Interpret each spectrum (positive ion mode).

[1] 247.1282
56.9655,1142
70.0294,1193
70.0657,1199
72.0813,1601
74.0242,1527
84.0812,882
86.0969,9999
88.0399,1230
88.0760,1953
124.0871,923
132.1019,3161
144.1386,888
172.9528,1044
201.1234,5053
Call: Ion C10H19N2O5+, likely [M+H]+ of C10H18N2O5; structure open. Class: Carboxylic acids and derivatives. (p = 0.97). RT = 1.1 min.
Peak formulas, by exact mass: m/z 201.1234 C9H17N2O3+ (CH2O2 lost); m/z 144.1386 C8H18NO+; m/z 132.1019 C6H14NO2+; m/z 88.0760 C4H10NO+; m/z 88.0399 C3H6NO2+; m/z 86.0969 C5H12N+; m/z 84.0812 C5H10N+; m/z 74.0242 C2H4NO2+; m/z 72.0813 C4H10N+; m/z 70.0657 C4H8N+; m/z 70.0294 C3H4NO+
Chance of each structure for C10H18N2O5 [M+H]+: 0.24 Asp-Ile, CCC(C)C(NC(=O)C(N)CC(=O)O)C(=O)O; 0.12 aspartylleucine, CC(C)CC(NC(=O)C(N)CC(=O)O)C(=O)O; 0.64 something else

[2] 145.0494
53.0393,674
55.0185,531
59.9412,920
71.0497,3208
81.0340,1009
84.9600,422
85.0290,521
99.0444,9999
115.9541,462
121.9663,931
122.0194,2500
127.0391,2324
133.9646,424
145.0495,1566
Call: Ion formula C6H9O4+; adduct and structure open. (p = 1.00). RT = 1.1 min.
Peak formulas, by exact mass: m/z 145.0495 C6H9O4+ precursor; m/z 127.0391 C6H7O3+ (H2O lost); m/z 99.0444 C5H7O2+ (CH2O2 lost); m/z 85.0290 C4H5O2+ (C2H4O2 lost); m/z 81.0340 C5H5O+ (CH2O2 + H2O lost); m/z 71.0497 C4H7O+ (C2H2O3 lost); m/z 55.0185 C3H3O+ (C3H6O3 lost); m/z 53.0393 C4H5+ (C2H4O4 lost)

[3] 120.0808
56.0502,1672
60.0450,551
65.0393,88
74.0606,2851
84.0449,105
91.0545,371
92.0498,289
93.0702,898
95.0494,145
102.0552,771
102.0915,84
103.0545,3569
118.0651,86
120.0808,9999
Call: Ion formula C8H10N+; adduct and structure open. (p = 1.00). RT = 1.1 min.
Peak formulas, by exact mass: m/z 120.0808 C8H10N+ precursor; m/z 103.0545 C8H7+ (NH3 lost); m/z 93.0702 C7H9+ (HCN lost); m/z 92.0498 C6H6N+ (C2H4 lost); m/z 91.0545 C7H7+ (CH3N lost); m/z 56.0502 C3H6N+ (C5H4 lost)

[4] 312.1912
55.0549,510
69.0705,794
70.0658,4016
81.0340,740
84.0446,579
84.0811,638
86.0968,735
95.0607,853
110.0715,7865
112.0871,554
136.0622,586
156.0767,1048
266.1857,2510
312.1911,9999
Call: Ion C15H26N3O4+, likely [M+H]+ of C15H25N3O4; structure open. Class: Carboxylic acids and derivatives. (p = 0.80). RT = 1.2 min.
Peak formulas, by exact mass: m/z 312.1911 C15H26N3O4+ precursor; m/z 266.1857 C14H24N3O2+ (CH2O2 lost); m/z 156.0767 C6H10N3O2+; m/z 112.0871 C5H10N3+; m/z 110.0715 C5H8N3+; m/z 95.0607 C5H7N2+; m/z 86.0968 C5H12N+; m/z 84.0811 C5H10N+; m/z 84.0446 C4H6NO+; m/z 81.0340 C5H5O+; m/z 70.0658 C4H8N+; m/z 69.0705 C5H9+; m/z 55.0549 C4H7+
Chance of each structure for C15H25N3O4 [M+H]+: 0.10 O=C(CCCCCCCCO)NC(Cc1cnc[nH]1)C(=O)O (in silico); 0.07 CCCCCCCC(O)C(=O)NC(Cc1cnc[nH]1)C(=O)O (in silico); 0.04 CCCCCC1OC(O)CC1n1cnc(CC(N)C(=O)O)c1; 0.79 something else

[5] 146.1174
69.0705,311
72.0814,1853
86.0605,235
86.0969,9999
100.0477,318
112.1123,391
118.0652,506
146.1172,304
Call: Ion formula C7H16NO2+; adduct and structure open. Class: Carboxylic acids and derivatives. (p = 1.00). RT = 1.2 min.
Peak formulas, by exact mass: m/z 146.1172 C7H16NO2+ precursor; m/z 86.0969 C5H12N+ (C2H4O2 lost); m/z 72.0814 C4H10N+ (C3H6O2 lost)

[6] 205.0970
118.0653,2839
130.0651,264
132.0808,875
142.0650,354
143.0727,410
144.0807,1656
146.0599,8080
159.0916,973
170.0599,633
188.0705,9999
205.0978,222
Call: Tryptophan, C11H12N2O2, [M+H]+, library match (level 2). SMILES NC(Cc1c[nH]c2ccccc12)C(=O)O Ambiguous: O=C(O)CNCc1c[nH]c2ccccc12 fits too. Compound class: Indoles and derivatives. RT = 1.2 min.
Peak formulas, by exact mass: m/z 205.0978 C11H13N2O2+ precursor; m/z 188.0705 C11H10NO2+ (NH3 lost); m/z 170.0599 C11H8NO+ (H2O + NH3 lost); m/z 159.0916 C10H11N2+ (CH2O2 lost); m/z 146.0599 C9H8NO+ (C2H5NO lost); m/z 144.0807 C10H10N+ (CH3NO2 lost); m/z 142.0650 C10H8N+ (CH5NO2 lost); m/z 132.0808 C9H10N+ (C2H3NO2 lost); m/z 130.0651 C9H8N+ (C2H5NO2 lost); m/z 118.0653 C8H8N+ (C3H5NO2 lost)

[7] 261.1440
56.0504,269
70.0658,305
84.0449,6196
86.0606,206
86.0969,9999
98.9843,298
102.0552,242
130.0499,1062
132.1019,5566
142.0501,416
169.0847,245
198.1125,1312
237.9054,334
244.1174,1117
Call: [M+H]+, C11H20N2O5, CC(C)CC(N=C(O)CCC(N)C(=O)O)C(=O)O, gamma-Glutamylleucine [level 2] A positional isomer or stereoisomer could give the same spectrum. (Organic acids and derivatives > Carboxylic acids and derivatives). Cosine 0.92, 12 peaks. RT = 1.2 min.
Peak formulas, by exact mass: m/z 244.1174 C11H18NO5+ (NH3 lost); m/z 198.1125 C10H16NO3+ (CH5NO2 lost); m/z 142.0501 C6H8NO3+; m/z 132.1019 C6H14NO2+; m/z 130.0499 C5H8NO3+; m/z 102.0552 C4H8NO2+; m/z 86.0969 C5H12N+; m/z 86.0606 C4H8NO+; m/z 84.0449 C4H6NO+; m/z 56.0504 C3H6N+

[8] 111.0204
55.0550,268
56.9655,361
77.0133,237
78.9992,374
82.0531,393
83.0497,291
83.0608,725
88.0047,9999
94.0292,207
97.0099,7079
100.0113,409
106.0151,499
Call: No confident match or formula. RT = 1.3 min

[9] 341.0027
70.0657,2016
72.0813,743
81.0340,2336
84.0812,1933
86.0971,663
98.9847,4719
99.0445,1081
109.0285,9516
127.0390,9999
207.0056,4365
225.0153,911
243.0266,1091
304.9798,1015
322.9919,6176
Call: Fosfructose, C6H14O12P2, [M+H]+, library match (level 2). SMILES O=P(O)(O)OCC1OC(O)(COP(=O)(O)O)C(O)C1O Stereochemistry is not determined. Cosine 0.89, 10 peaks. RT = 1.3 min.
Peak formulas, by exact mass: m/z 322.9919 C6H13O11P2+ (H2O lost); m/z 127.0390 C6H7O3+; m/z 109.0285 C6H5O2+; m/z 99.0445 C5H7O2+; m/z 98.9847 H4O4P+; m/z 81.0340 C5H5O+

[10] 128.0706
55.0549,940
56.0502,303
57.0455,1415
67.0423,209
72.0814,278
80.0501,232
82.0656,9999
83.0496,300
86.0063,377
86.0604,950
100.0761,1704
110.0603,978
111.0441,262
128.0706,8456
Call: Ion formula C6H10NO2+; adduct and structure open. (p = 1.00). RT = 1.4 min.
Peak formulas, by exact mass: m/z 128.0706 C6H10NO2+ precursor; m/z 110.0603 C6H8NO+ (H2O lost); m/z 100.0761 C5H10NO+ (CO lost); m/z 86.0604 C4H8NO+ (C2H2O lost); m/z 82.0656 C5H8N+ (CH2O2 lost); m/z 55.0549 C4H7+ (C2H3NO2 lost)

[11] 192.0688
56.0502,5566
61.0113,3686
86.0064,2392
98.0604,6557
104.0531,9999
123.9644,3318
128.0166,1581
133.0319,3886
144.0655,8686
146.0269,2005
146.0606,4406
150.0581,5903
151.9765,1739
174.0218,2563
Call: [M+H]+, C7H13NO3S, C(CC(NC(C)=O)C(=O)O)SC, N-acetyl-dl-methionine [level 2]. Compound class: Carboxylic acids and derivatives. RT = 1.4 min.
Peak formulas, by exact mass: m/z 150.0581 C5H12NO2S+ (C2H2O lost); m/z 146.0269 C5H8NO2S+ (C2H6O lost); m/z 144.0655 C6H10NO3+ (CH4S lost); m/z 133.0319 C5H9O2S+ from *C(CCSC)C(=O)O; m/z 128.0166 C5H6NOS+ (C2H8O2 lost); m/z 104.0531 C4H10NS+ (C3H4O3 lost); m/z 98.0604 C5H8NO+ (C2H6O2S lost); m/z 86.0064 C3H4NS+; m/z 61.0113 C2H5S+; m/z 56.0502 C3H6N+

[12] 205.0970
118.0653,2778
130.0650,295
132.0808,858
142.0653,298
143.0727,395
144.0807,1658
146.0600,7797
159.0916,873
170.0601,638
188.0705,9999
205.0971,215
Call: Tryptophan, C11H12N2O2, [M+H]+, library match (level 2). SMILES NC(Cc1c[nH]c2ccccc12)C(=O)O Ambiguous: O=C(O)CNCc1c[nH]c2ccccc12 fits too. RT = 1.4 min.
Peak formulas, by exact mass: m/z 205.0971 C11H13N2O2+ precursor; m/z 188.0705 C11H10NO2+ (NH3 lost); m/z 170.0601 C11H8NO+ (H2O + NH3 lost); m/z 159.0916 C10H11N2+ (CH2O2 lost); m/z 146.0600 C9H8NO+ (C2H5NO lost); m/z 144.0807 C10H10N+ (CH3NO2 lost); m/z 142.0653 C10H8N+ (CH5NO2 lost); m/z 132.0808 C9H10N+ (C2H3NO2 lost); m/z 130.0650 C9H8N+ (C2H5NO2 lost); m/z 118.0653 C8H8N+ (C3H5NO2 lost)

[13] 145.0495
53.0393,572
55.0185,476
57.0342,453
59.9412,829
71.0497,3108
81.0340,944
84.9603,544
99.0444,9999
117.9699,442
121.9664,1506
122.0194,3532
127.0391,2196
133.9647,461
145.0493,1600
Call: Ion formula C6H9O4+; adduct and structure open. (p = 1.00). RT = 1.5 min.
Peak formulas, by exact mass: m/z 145.0493 C6H9O4+ precursor; m/z 127.0391 C6H7O3+ (H2O lost); m/z 99.0444 C5H7O2+ (CH2O2 lost); m/z 81.0340 C5H5O+ (CH2O2 + H2O lost); m/z 71.0497 C4H7O+ (C2H2O3 lost); m/z 57.0342 C3H5O+ (C3H4O3 lost); m/z 55.0185 C3H3O+ (C3H6O3 lost); m/z 53.0393 C4H5+ (C2H4O4 lost)

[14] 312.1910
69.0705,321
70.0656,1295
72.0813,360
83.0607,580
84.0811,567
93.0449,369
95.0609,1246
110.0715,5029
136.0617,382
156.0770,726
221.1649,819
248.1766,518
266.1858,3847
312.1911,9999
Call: Ion C15H26N3O4+, likely [M+H]+ of C15H25N3O4; structure open. (p = 0.81). RT = 1.5 min.
Peak formulas, by exact mass: m/z 312.1911 C15H26N3O4+ precursor; m/z 266.1858 C14H24N3O2+ (CH2O2 lost); m/z 248.1766 C14H22N3O+ (CH2O2 + H2O lost); m/z 221.1649 C13H21N2O+ (C2H5NO3 lost); m/z 156.0770 C6H10N3O2+; m/z 136.0617 C4H10NO4+; m/z 110.0715 C5H8N3+; m/z 95.0609 C5H7N2+; m/z 93.0449 C5H5N2+; m/z 84.0811 C5H10N+; m/z 83.0607 C4H7N2+; m/z 72.0813 C4H10N+; m/z 70.0656 C4H8N+; m/z 69.0705 C5H9+
Chance of each structure for C15H25N3O4 [M+H]+: 0.10 O=C(CCCCCCCCO)NC(Cc1cnc[nH]1)C(=O)O (in silico); 0.07 CCCCCCCC(O)C(=O)NC(Cc1cnc[nH]1)C(=O)O (in silico); 0.04 CCCCCC1OC(O)CC1n1cnc(CC(N)C(=O)O)c1; 0.79 something else

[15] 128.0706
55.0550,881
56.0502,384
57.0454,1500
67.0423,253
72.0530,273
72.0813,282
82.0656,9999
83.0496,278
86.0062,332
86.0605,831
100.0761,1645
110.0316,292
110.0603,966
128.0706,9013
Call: Ion formula C6H10NO2+; adduct and structure open. (p = 1.00). RT = 1.5 min.
Peak formulas, by exact mass: m/z 128.0706 C6H10NO2+ precursor; m/z 110.0603 C6H8NO+ (H2O lost); m/z 100.0761 C5H10NO+ (CO lost); m/z 86.0605 C4H8NO+ (C2H2O lost); m/z 82.0656 C5H8N+ (CH2O2 lost); m/z 55.0550 C4H7+ (C2H3NO2 lost)

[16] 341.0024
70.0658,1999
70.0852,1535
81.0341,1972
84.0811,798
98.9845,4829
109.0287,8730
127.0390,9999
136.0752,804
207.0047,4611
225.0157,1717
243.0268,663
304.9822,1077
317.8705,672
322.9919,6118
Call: Fosfructose, C6H14O12P2, [M+H]+, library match (level 2). SMILES O=P(O)(O)OCC1OC(O)(COP(=O)(O)O)C(O)C1O No standard was run, so an isomer is possible. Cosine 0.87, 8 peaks. RT = 1.6 min.
Peak formulas, by exact mass: m/z 322.9919 C6H13O11P2+ (H2O lost); m/z 304.9822 C6H11O10P2+ (2 H2O lost); m/z 127.0390 C6H7O3+; m/z 109.0287 C6H5O2+; m/z 98.9845 H4O4P+; m/z 81.0341 C5H5O+

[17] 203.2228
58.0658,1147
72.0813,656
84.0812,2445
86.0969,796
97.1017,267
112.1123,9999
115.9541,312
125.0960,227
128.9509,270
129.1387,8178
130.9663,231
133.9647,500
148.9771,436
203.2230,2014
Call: [M+H]+, C10H26N4, NCCCNCCCCNCCCN, Spermine [level 2]. Compound class: Organic nitrogen compounds / Organonitrogen compounds. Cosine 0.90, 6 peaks. RT = 1.6 min.
Peak formulas, by exact mass: m/z 203.2230 C10H27N4+ precursor; m/z 129.1387 C7H17N2+ from *CCCCNCCCN; m/z 84.0812 C5H10N+; m/z 72.0813 C4H10N+; m/z 58.0658 C3H8N+

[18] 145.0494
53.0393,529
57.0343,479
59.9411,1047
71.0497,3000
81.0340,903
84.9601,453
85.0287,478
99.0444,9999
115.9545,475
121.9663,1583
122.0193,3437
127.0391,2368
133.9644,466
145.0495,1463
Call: Ion formula C6H9O4+; adduct and structure open. (p = 1.00). RT = 1.7 min.
Peak formulas, by exact mass: m/z 145.0495 C6H9O4+ precursor; m/z 127.0391 C6H7O3+ (H2O lost); m/z 99.0444 C5H7O2+ (CH2O2 lost); m/z 85.0287 C4H5O2+ (C2H4O2 lost); m/z 81.0340 C5H5O+ (CH2O2 + H2O lost); m/z 71.0497 C4H7O+ (C2H2O3 lost); m/z 57.0343 C3H5O+ (C3H4O3 lost); m/z 53.0393 C4H5+ (C2H4O4 lost)

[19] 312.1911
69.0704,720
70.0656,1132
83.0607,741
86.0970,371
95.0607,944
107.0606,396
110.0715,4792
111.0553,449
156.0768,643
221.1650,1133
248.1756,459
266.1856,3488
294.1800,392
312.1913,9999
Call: Ion C15H26N3O4+, likely [M+H]+ of C15H25N3O4; structure open. Class: Carboxylic acids and derivatives. (p = 0.90). RT = 1.7 min.
Peak formulas, by exact mass: m/z 312.1913 C15H26N3O4+ precursor; m/z 266.1856 C14H24N3O2+ (CH2O2 lost); m/z 248.1756 C14H22N3O+ (CH2O2 + H2O lost); m/z 221.1650 C13H21N2O+ (C2H5NO3 lost); m/z 156.0768 C6H10N3O2+; m/z 111.0553 C5H7N2O+; m/z 110.0715 C5H8N3+; m/z 107.0606 C6H7N2+; m/z 95.0607 C5H7N2+; m/z 86.0970 C5H12N+; m/z 83.0607 C4H7N2+; m/z 70.0656 C4H8N+; m/z 69.0704 C5H9+
Chance of each structure for C15H25N3O4 [M+H]+: 0.29 CCCCCC1OC(O)CC1n1cnc(CC(N)C(=O)O)c1; 0.04 O=C(CCCCCCCCO)NC(Cc1cnc[nH]1)C(=O)O (in silico); 0.67 something else

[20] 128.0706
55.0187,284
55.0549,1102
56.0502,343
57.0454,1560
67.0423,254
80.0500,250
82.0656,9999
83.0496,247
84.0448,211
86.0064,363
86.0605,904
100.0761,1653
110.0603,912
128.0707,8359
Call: Ion formula C6H10NO2+; adduct and structure open. (p = 1.00). RT = 1.7 min.
Peak formulas, by exact mass: m/z 128.0707 C6H10NO2+ precursor; m/z 110.0603 C6H8NO+ (H2O lost); m/z 100.0761 C5H10NO+ (CO lost); m/z 86.0605 C4H8NO+ (C2H2O lost); m/z 82.0656 C5H8N+ (CH2O2 lost); m/z 55.0549 C4H7+ (C2H3NO2 lost)

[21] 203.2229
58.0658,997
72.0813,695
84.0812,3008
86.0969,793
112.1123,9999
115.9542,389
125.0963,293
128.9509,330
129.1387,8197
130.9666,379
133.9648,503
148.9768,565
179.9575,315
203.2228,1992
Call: Putatively Spermine (C10H26N4, [M+H]+): NCCCNCCCCNCCCN. Belongs to Organonitrogen compounds. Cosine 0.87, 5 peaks. RT = 1.8 min.
Peak formulas, by exact mass: m/z 203.2228 C10H27N4+ precursor; m/z 129.1387 C7H17N2+ from *CCCCNCCCN; m/z 84.0812 C5H10N+; m/z 72.0813 C4H10N+; m/z 58.0658 C3H8N+

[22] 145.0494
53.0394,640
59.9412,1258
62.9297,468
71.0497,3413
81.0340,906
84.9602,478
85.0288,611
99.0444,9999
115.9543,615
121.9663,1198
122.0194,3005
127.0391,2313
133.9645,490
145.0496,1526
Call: Ion formula C6H9O4+; adduct and structure open. (p = 1.00). RT = 1.8 min.
Peak formulas, by exact mass: m/z 145.0496 C6H9O4+ precursor; m/z 127.0391 C6H7O3+ (H2O lost); m/z 99.0444 C5H7O2+ (CH2O2 lost); m/z 85.0288 C4H5O2+ (C2H4O2 lost); m/z 81.0340 C5H5O+ (CH2O2 + H2O lost); m/z 71.0497 C4H7O+ (C2H2O3 lost); m/z 53.0394 C4H5+ (C2H4O4 lost)

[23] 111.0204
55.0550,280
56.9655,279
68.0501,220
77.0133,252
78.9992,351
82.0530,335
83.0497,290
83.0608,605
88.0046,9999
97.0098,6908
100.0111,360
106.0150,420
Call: Not annotated. RT = 1.9 min

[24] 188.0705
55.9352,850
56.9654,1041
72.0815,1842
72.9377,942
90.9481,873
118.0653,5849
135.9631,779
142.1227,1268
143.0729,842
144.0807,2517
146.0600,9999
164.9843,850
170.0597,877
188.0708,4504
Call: Ion formula C11H10NO2+; adduct and structure open. (p = 1.00). RT = 1.9 min.
Peak formulas, by exact mass: m/z 188.0708 C11H10NO2+ precursor; m/z 170.0597 C11H8NO+ (H2O lost); m/z 146.0600 C9H8NO+ (C2H2O lost); m/z 144.0807 C10H10N+ (CO2 lost); m/z 118.0653 C8H8N+ (C3H2O2 lost)

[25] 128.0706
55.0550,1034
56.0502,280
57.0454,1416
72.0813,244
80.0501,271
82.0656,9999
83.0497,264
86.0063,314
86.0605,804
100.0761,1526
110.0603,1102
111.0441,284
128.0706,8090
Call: Ion formula C6H10NO2+; adduct and structure open. (p = 1.00). RT = 1.9 min.
Peak formulas, by exact mass: m/z 128.0706 C6H10NO2+ precursor; m/z 110.0603 C6H8NO+ (H2O lost); m/z 100.0761 C5H10NO+ (CO lost); m/z 86.0605 C4H8NO+ (C2H2O lost); m/z 82.0656 C5H8N+ (CH2O2 lost); m/z 55.0550 C4H7+ (C2H3NO2 lost)

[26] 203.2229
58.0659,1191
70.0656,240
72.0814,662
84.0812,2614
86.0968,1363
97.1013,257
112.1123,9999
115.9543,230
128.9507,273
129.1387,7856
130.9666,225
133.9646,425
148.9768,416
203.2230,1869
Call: [M+H]+ of Spermine (C10H26N4); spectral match. C(N)CCNCCCCNCCCN. (Organonitrogen compounds). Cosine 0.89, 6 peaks. RT = 2.0 min.
Peak formulas, by exact mass: m/z 203.2230 C10H27N4+ precursor; m/z 129.1387 C7H17N2+ from *CCCCNCCCN; m/z 84.0812 C5H10N+; m/z 72.0814 C4H10N+; m/z 70.0656 C4H8N+; m/z 58.0659 C3H8N+

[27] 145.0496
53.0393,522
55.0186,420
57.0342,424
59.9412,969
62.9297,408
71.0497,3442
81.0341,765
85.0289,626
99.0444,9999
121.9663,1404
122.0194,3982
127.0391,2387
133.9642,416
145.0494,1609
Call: Ion formula C6H9O4+; adduct and structure open. (p = 1.00). RT = 2.0 min.
Peak formulas, by exact mass: m/z 145.0494 C6H9O4+ precursor; m/z 127.0391 C6H7O3+ (H2O lost); m/z 99.0444 C5H7O2+ (CH2O2 lost); m/z 85.0289 C4H5O2+ (C2H4O2 lost); m/z 81.0341 C5H5O+ (CH2O2 + H2O lost); m/z 71.0497 C4H7O+ (C2H2O3 lost); m/z 57.0342 C3H5O+ (C3H4O3 lost); m/z 55.0186 C3H3O+ (C3H6O3 lost); m/z 53.0393 C4H5+ (C2H4O4 lost)

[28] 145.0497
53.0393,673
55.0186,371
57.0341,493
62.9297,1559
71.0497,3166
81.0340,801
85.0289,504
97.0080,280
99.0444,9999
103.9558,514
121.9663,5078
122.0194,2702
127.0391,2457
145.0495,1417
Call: Ion formula C6H9O4+; adduct and structure open. (p = 0.99). RT = 2.2 min.
Peak formulas, by exact mass: m/z 145.0495 C6H9O4+ precursor; m/z 127.0391 C6H7O3+ (H2O lost); m/z 99.0444 C5H7O2+ (CH2O2 lost); m/z 85.0289 C4H5O2+ (C2H4O2 lost); m/z 81.0340 C5H5O+ (CH2O2 + H2O lost); m/z 71.0497 C4H7O+ (C2H2O3 lost); m/z 57.0341 C3H5O+ (C3H4O3 lost); m/z 53.0393 C4H5+ (C2H4O4 lost)

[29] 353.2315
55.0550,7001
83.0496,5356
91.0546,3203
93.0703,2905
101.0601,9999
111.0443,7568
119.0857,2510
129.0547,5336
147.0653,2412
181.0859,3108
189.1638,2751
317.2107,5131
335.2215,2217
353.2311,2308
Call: Ion formula C20H33O5+; adduct and structure open. (p = 1.00). RT = 2.5 min.
Peak formulas, by exact mass: m/z 353.2311 C20H33O5+ precursor; m/z 335.2215 C20H31O4+ (H2O lost); m/z 317.2107 C20H29O3+ (2 H2O lost); m/z 189.1638 C14H21+; m/z 181.0859 C10H13O3+; m/z 147.0653 C6H11O4+; m/z 129.0547 C6H9O3+; m/z 119.0857 C9H11+; m/z 111.0443 C6H7O2+; m/z 101.0601 C5H9O2+; m/z 93.0703 C7H9+; m/z 91.0546 C7H7+; m/z 83.0496 C5H7O+; m/z 55.0550 C4H7+

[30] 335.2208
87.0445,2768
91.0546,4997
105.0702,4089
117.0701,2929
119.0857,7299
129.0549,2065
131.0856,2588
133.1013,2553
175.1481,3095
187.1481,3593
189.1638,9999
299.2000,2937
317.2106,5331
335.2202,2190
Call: Ion formula C20H31O4+; adduct and structure open. (p = 1.00). RT = 2.5 min.
Peak formulas, by exact mass: m/z 335.2202 C20H31O4+ precursor; m/z 317.2106 C20H29O3+ (H2O lost); m/z 299.2000 C20H27O2+ (2 H2O lost); m/z 189.1638 C14H21+; m/z 187.1481 C14H19+; m/z 175.1481 C13H19+; m/z 133.1013 C10H13+; m/z 131.0856 C10H11+; m/z 129.0549 C6H9O3+; m/z 119.0857 C9H11+; m/z 117.0701 C9H9+; m/z 105.0702 C8H9+; m/z 91.0546 C7H7+; m/z 87.0445 C4H7O2+

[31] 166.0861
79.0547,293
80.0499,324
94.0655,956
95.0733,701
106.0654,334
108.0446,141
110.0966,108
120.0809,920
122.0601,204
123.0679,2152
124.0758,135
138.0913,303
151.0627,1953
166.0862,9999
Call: Ion formula C9H12NO2+; adduct and structure open. (p = 0.99). RT = 2.6 min.
Peak formulas, by exact mass: m/z 166.0862 C9H12NO2+ precursor; m/z 151.0627 C8H9NO2+•; m/z 138.0913 C8H12NO+ (CO lost); m/z 124.0758 C7H10NO+ (C2H2O lost); m/z 123.0679 C7H9NO+•; m/z 122.0601 C7H8NO+ (C2H4O lost); m/z 120.0809 C8H10N+ (CH2O2 lost); m/z 110.0966 C7H12N+ (C2O2 lost); m/z 108.0446 C6H6NO+ (C3H6O lost); m/z 106.0654 C7H8N+ (C2H4O2 lost); m/z 94.0655 C6H8N+ (C3H4O2 lost); m/z 80.0499 C5H6N+ (C4H6O2 lost); m/z 79.0547 C6H7+ (C3H5NO2 lost)

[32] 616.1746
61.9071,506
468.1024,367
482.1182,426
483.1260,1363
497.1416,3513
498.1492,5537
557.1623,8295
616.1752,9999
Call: No annotation. RT = 2.7 min

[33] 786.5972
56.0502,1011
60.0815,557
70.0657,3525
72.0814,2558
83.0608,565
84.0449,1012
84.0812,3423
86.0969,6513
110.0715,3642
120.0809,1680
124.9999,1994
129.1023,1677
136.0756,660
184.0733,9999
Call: PC 36:2, C44H84NO8P, [M+H]+; phosphatidylcholine by its class-specific fragments. RT = 2.7 min.
Peak formulas, by exact mass: m/z 184.0733 C5H15NO4P+; m/z 136.0756 C8H10NO+; m/z 124.9999 C2H6O4P+; m/z 120.0809 C8H10N+; m/z 86.0969 C5H12N+; m/z 84.0812 C5H10N+; m/z 84.0449 C4H6NO+; m/z 72.0814 C4H10N+; m/z 70.0657 C4H8N+; m/z 60.0815 C3H10N+; m/z 56.0502 C3H6N+

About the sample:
Organism: Golden Syrian hamster
Instrument: Q Exactive Plus
Sample: method: C8 column, positive mode, Q Exactive Plus; material: spleen; health: infected with Leishmania donovani; treatment: antibiotics
Dataset: Leishmania-8-13-2020-Hamster-liver-gut-spleen-positive
MassIVE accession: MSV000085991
